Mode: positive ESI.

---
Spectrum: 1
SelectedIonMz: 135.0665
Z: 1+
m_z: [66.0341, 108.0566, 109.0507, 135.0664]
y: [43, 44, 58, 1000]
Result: C6H7N4+; most likely C6H6N4 as [M+H]+. No structure assigned. Estimated probability 0.92. Elutes at 8.2 min.
Structure candidates for C6H6N4 [M+H]+, most likely first: 0.12 2-(1H-imidazol-2-yl)-1H-imidazole, c1c[nH]c(-c2ncc[nH]2)n1; 0.05 6-methyl-7H-pyrrolo[2,3-e][1,2,4]triazine, CC1=Nc2ncnnc2C1; 0.03 5-methyl-[1,2,4]triazolo[1,5-a]pyrimidine, Cc1ccn2ncnc2n1; 0.80 not listed
Annotated peaks: 135.0664 precursor; 109.0507 C4H5N4+; 108.0566 C5H6N3+; 66.0341 C4H4N+

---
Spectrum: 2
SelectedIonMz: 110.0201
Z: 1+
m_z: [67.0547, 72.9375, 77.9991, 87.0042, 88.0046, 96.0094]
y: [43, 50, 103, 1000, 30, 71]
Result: Not annotated. Elutes at 5.3 min.

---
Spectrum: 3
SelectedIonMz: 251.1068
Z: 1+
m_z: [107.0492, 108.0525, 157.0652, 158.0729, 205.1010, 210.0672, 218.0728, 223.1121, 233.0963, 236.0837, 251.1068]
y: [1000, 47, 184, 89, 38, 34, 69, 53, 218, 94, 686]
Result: Composition C17H15O2+; not identified further. Estimated probability 0.99. Elutes at 3.0 min.
Annotated peaks: 251.1068 precursor; 233.0963 C17H13O+; 223.1121 C16H15O+; 157.0652 C11H9O+; 107.0492 C7H7O+

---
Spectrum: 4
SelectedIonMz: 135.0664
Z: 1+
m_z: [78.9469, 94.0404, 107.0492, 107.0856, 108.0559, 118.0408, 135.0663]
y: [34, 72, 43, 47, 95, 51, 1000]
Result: Composition C6H7N4+; not identified further. Estimated probability 1.00. Elutes at 7.7 min.
Annotated peaks: 135.0663 precursor; 118.0408 C6H4N3+; 108.0559 C5H6N3+; 94.0404 C4H4N3+

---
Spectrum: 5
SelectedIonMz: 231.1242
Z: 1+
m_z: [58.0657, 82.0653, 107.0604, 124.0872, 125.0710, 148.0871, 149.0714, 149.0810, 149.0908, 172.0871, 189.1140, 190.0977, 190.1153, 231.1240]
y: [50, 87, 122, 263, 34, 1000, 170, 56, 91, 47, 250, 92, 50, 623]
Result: C12H15N4O+; most likely C12H14N4O as [M+H]+. No structure assigned. Estimated probability 0.96. Elutes at 11.8 min.
Annotated peaks: 231.1240 precursor; 190.0977 C10H12N3O+; 189.1140 C10H13N4+; 172.0871 C10H10N3+; 149.0714 C8H9N2O+; 148.0871 C8H10N3+; 124.0872 C6H10N3+; 107.0604 C6H7N2+; 82.0653 C5H8N+; 58.0657 C3H8N+

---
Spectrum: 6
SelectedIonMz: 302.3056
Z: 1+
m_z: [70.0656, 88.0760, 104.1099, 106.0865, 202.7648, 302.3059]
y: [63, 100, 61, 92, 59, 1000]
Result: Composition C18H40NO2+; not identified further. Estimated probability 1.00. Elutes at 5.7 min.
Structure candidates, most likely first: 0.30 stearic acid, CCCCCCCCCCCCCCCCCC(=O)O as [M+NH4]+; 0.09 2,2'-(Tetradecylimino)diethanol, CCCCCCCCCCCCCCN(CCO)CCO as [M+H]+; 0.61 not listed
Annotated peaks: 302.3059 precursor; 106.0865 C4H12NO2+; 88.0760 C4H10NO+; 70.0656 C4H8N+

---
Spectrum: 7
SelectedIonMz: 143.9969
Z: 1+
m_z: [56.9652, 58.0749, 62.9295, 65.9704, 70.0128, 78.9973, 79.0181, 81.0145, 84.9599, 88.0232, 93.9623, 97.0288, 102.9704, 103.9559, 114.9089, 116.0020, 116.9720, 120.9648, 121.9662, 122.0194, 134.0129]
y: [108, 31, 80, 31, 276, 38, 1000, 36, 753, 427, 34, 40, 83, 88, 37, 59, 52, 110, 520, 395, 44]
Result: Not annotated. Elutes at 7.2 min.

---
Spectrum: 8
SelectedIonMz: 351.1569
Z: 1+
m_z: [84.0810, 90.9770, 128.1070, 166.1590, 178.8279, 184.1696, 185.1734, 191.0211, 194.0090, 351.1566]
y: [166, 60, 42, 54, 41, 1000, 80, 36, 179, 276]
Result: C18H27N2OS2+; most likely C18H26N2OS2 as [M+H]+. No structure assigned. Estimated probability 0.91. Elutes at 3.8 min.
Structure candidates for C18H26N2OS2 [M+H]+, most likely first: 0.21 CC1(C)CC(O)CC(C)(C)N1CCSc1nc2ccccc2s1 (in silico); 0.79 not listed
Annotated peaks: 351.1566 precursor; 194.0090 C9H8NS2+; 184.1696 C11H22NO+; 166.1590 C11H20N+; 128.1070 C7H14NO+; 84.0810 C5H10N+

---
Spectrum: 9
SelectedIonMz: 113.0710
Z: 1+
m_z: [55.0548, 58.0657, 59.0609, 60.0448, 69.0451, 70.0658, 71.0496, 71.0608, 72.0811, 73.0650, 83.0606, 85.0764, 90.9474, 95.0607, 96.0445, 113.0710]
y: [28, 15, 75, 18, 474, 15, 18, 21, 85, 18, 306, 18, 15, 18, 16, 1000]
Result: C5H9N2O+; most likely C5H8N2O as [M+H]+. No structure assigned. Estimated probability 0.88. Elutes at 11.8 min.
Structure candidates for C5H8N2O [M+H]+, most likely first: 0.17 OCCn1ccnc1; 0.83 not listed
Annotated peaks: 113.0710 precursor; 83.0606 C4H7N2+; 71.0608 C3H7N2+; 69.0451 C3H5N2+; 59.0609 C2H7N2+; 55.0548 C4H7+

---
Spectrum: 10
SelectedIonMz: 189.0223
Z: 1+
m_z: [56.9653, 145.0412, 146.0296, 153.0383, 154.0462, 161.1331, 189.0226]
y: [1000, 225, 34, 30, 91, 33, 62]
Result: Unknown. Elutes at 3.6 min.

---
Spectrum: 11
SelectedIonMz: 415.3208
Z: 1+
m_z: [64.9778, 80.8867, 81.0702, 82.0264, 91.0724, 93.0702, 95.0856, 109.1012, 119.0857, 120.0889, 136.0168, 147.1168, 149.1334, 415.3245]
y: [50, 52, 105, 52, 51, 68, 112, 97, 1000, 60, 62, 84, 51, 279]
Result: Composition C27H43O3+; not identified further. Estimated probability 1.00. Elutes at 5.7 min.
Annotated peaks: 415.3245 precursor; 149.1334 C11H17+; 147.1168 C11H15+; 119.0857 C9H11+; 109.1012 C8H13+; 95.0856 C7H11+; 93.0702 C7H9+; 81.0702 C6H9+

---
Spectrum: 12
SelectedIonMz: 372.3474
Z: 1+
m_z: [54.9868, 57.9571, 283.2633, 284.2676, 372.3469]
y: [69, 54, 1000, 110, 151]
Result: Composition C22H46NO3+; not identified further. Estimated probability 0.95. Elutes at 7.0 min.
Annotated peaks: 372.3469 precursor; 283.2633 C18H35O2+

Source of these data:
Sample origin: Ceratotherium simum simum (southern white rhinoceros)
MS platform: Q Exactive
Sample metadata: latitude and longitude as deposited: 32.88 N, 117.23 W; method: C18 reverse phase, positive ESI, Q Exactive; sex: female; extract: methanol-water (1:1); material: feces; setting: zoo; health: healthy
Dataset: SD Zoo - Rhino fecal samples 2019
Accession: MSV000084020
